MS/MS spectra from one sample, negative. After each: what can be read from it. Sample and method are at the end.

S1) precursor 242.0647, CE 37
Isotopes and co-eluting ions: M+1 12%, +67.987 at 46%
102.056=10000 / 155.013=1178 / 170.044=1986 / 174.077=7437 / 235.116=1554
Likely formula C7H13NO4 ([M-H+HCOONa]-, ion C8H13NNaO6-). Another ion of the same compound would help confirm this. RT = 2498 s.
Annotated peaks: 102.056 = C4H8NO2- (C4H5NaO4 lost); 170.044 = C5H9NNaO4- (C3H4O2 lost); 174.077 = C7H12NO4- (CHNaO2 lost)

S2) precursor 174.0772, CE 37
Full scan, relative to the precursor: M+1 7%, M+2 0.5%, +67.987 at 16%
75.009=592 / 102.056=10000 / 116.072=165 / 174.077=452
Likely formula C7H13NO4 ([M-H]-, ion C7H12NO4-). Likely class: Carboxylic acids and derivatives. RT = 2507 s.
Annotated peaks: 75.009 = C2H3O3- (C5H9NO lost); 102.056 = C4H8NO2- (C3H4O2 lost); 174.077 = C7H12NO4- (precursor)

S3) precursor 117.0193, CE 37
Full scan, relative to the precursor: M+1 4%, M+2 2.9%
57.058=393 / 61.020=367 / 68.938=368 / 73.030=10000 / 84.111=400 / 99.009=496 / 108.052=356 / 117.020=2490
Likely formula C4H6O4 ([M-H]-, ion C4H5O4-). RT = 2511 s.
Annotated peaks: 73.030 = C3H5O2- (CO2 lost); 99.009 = C4H3O3- (H2O lost); 117.020 = C4H5O4- (precursor)
Ranked candidates for C4H6O4 [M-H]-: Succinic acid, O=C(O)CCC(=O)O 0.22; CC(O)C(=O)C(=O)O 0.03; other 0.75

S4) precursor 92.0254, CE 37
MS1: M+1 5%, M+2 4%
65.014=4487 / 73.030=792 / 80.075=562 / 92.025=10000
Likely formula C4H3N3 ([M-H]-, ion C4H2N3-). RT = 2516 s.
Annotated peaks: 65.014 = C3HN2- (HCN lost); 92.025 = C4H2N3- (precursor)

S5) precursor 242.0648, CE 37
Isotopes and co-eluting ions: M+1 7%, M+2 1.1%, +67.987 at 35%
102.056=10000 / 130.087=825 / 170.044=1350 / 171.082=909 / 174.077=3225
Likely formula C7H13NO4 ([M-H+HCOONa]-, ion C8H13NNaO6-). Another ion of the same compound would help confirm this. RT = 2524 s.
Annotated peaks: 102.056 = C4H8NO2- (C4H5NaO4 lost); 130.087 = C6H12NO2- (C2HNaO4 lost); 170.044 = C5H9NNaO4- (C3H4O2 lost); 174.077 = C7H12NO4- (CHNaO2 lost)

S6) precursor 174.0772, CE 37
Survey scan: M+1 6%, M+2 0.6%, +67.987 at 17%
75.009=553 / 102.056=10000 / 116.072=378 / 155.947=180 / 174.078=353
Likely formula C7H13NO4 ([M-H]-, ion C7H12NO4-). Likely class: Carboxylic acids and derivatives. RT = 2532 s.
Annotated peaks: 75.009 = C2H3O3- (C5H9NO lost); 102.056 = C4H8NO2- (C3H4O2 lost); 174.078 = C7H12NO4- (precursor)

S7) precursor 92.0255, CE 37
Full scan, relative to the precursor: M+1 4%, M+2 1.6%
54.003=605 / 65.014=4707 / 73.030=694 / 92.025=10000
Likely formula C4H3N3 ([M-H]-, ion C4H2N3-). RT = 2541 s.
Annotated peaks: 65.014 = C3HN2- (HCN lost); 92.025 = C4H2N3- (precursor)
Ranked candidates for C4H3N3 [M-H]-: 2-(aminomethylidene)propanedinitrile, N#CC(C#N)=CN 0.14; other 0.86

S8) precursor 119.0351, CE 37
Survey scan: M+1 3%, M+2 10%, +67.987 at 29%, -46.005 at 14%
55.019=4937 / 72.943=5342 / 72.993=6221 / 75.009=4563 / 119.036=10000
Ion formula C4H7O4-; adduct and structure open. Likely class: Organooxygen compounds. RT = 2548 s.
Annotated peaks: 55.019 = C3H3O- (CH2O2 + H2O lost); 72.993 = C2HO3- (C2H6O lost); 75.009 = C2H3O3- (C2H4O lost); 119.036 = C4H7O4- (precursor)

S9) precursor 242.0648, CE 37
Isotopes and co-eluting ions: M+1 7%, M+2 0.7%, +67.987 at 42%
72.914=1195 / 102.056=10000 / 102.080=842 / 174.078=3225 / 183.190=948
Likely formula C7H13NO4 ([M-H+HCOONa]-, ion C8H13NNaO6-). Another ion of the same compound would help confirm this. RT = 2549 s.
Annotated peaks: 102.056 = C4H8NO2- (C4H5NaO4 lost); 174.078 = C7H12NO4- (CHNaO2 lost)

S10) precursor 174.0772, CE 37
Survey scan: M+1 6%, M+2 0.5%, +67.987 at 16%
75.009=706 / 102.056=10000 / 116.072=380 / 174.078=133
Likely formula C7H13NO4 ([M-H]-, ion C7H12NO4-). Likely class: Carboxylic acids and derivatives. RT = 2557 s.
Annotated peaks: 75.009 = C2H3O3- (C5H9NO lost); 102.056 = C4H8NO2- (C3H4O2 lost); 174.078 = C7H12NO4- (precursor)

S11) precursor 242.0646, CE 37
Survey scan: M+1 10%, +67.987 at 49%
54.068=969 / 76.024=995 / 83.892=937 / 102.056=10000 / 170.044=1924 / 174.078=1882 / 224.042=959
Likely formula C7H13NO4 ([M-H+HCOONa]-, ion C8H13NNaO6-). Likely class: Carboxylic acids and derivatives. Another ion of the same compound would help confirm this. RT = 2574 s.
Annotated peaks: 102.056 = C4H8NO2- (C4H5NaO4 lost); 170.044 = C5H9NNaO4- (C3H4O2 lost); 174.078 = C7H12NO4- (CHNaO2 lost)

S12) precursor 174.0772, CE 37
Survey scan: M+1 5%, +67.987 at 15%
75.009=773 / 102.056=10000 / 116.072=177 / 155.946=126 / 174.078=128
Likely formula C7H13NO4 ([M-H]-, ion C7H12NO4-). Likely class: Carboxylic acids and derivatives. RT = 2582 s.
Annotated peaks: 75.009 = C2H3O3- (C5H9NO lost); 102.056 = C4H8NO2- (C3H4O2 lost); 174.078 = C7H12NO4- (precursor)

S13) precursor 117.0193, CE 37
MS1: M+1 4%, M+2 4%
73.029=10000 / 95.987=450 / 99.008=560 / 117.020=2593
Likely formula C4H6O4 ([M-H]-, ion C4H5O4-). RT = 2586 s.
Annotated peaks: 73.029 = C3H5O2- (CO2 lost); 99.008 = C4H3O3- (H2O lost); 117.020 = C4H5O4- (precursor)
Ranked candidates for C4H6O4 [M-H]-: Succinic acid, O=C(O)CCC(=O)O 0.48; Methylmalonic acid, CC(C(=O)O)C(=O)O 0.06; CC(O)C(=O)C(=O)O 0.05; other 0.41

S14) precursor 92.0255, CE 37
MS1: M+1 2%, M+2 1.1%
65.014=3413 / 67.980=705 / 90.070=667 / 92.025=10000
Ion formula C4H2N3-; adduct and structure open. Possibly formed in the source. RT = 2590 s.
Annotated peaks: 65.014 = C3HN2- (HCN lost); 92.025 = C4H2N3- (precursor)

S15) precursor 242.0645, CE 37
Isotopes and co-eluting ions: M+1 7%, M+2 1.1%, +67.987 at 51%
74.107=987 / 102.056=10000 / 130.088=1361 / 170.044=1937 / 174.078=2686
Likely formula C7H13NO4 ([M-H+HCOONa]-, ion C8H13NNaO6-). Likely class: Carboxylic acids and derivatives. Another ion of the same compound would help confirm this. RT = 2598 s.
Annotated peaks: 102.056 = C4H8NO2- (C4H5NaO4 lost); 130.088 = C6H12NO2- (C2HNaO4 lost); 170.044 = C5H9NNaO4- (C3H4O2 lost); 174.078 = C7H12NO4- (CHNaO2 lost)

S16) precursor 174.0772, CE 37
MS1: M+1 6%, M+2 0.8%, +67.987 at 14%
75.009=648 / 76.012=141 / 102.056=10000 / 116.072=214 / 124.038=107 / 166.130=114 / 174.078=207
Likely formula C7H13NO4 ([M-H]-, ion C7H12NO4-). Likely class: Carboxylic acids and derivatives. RT = 2606 s.
Annotated peaks: 75.009 = C2H3O3- (C5H9NO lost); 102.056 = C4H8NO2- (C3H4O2 lost); 174.078 = C7H12NO4- (precursor)

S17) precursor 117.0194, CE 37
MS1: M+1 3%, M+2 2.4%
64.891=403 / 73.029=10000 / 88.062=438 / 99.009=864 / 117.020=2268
Likely formula C4H6O4 ([M-H]-, ion C4H5O4-). RT = 2610 s.
Annotated peaks: 73.029 = C3H5O2- (CO2 lost); 99.009 = C4H3O3- (H2O lost); 117.020 = C4H5O4- (precursor)
Ranked candidates for C4H6O4 [M-H]-: Succinic acid, O=C(O)CCC(=O)O 0.11; CC(O)C(=O)C(=O)O 0.05; other 0.84

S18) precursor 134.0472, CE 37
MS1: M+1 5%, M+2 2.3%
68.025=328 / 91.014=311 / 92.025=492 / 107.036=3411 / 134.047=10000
Best structure, with high confidence: Adenine, Nc1nc[nH]c2ncnc1-2 (C5H5N5, [M-H]-). RT = 2613 s.
Annotated peaks: 92.025 = C4H2N3- (CH2N2 lost); 107.036 = C4H3N4- (HCN lost); 134.047 = C5H4N5- (precursor)
Ranked candidates for C5H5N5 [M-H]-: Adenine, Nc1nc[nH]c2ncnc1-2 0.94; other 0.06

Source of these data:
Species: Mus musculus
Acquired on: Thermo Q Exactive Plus Orbitrap
Study design: Primary hepatocytes from GLS2 knockout and wild-type mice were compared after a glutamine-free period and 60 min of glutamine resupply. The aim was to find metabolite features altered by GLS2 loss and to test a retention time prediction model for identifying them.
Genotype: GLS2 knockout
Material: primary hepatocytes
Treatment: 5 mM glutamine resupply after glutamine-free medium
Time: 60 min after glutamine
Sample: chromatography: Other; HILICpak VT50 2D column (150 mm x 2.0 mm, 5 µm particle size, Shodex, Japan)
Dataset: GLS2KO vs WT mouse hepatocytes
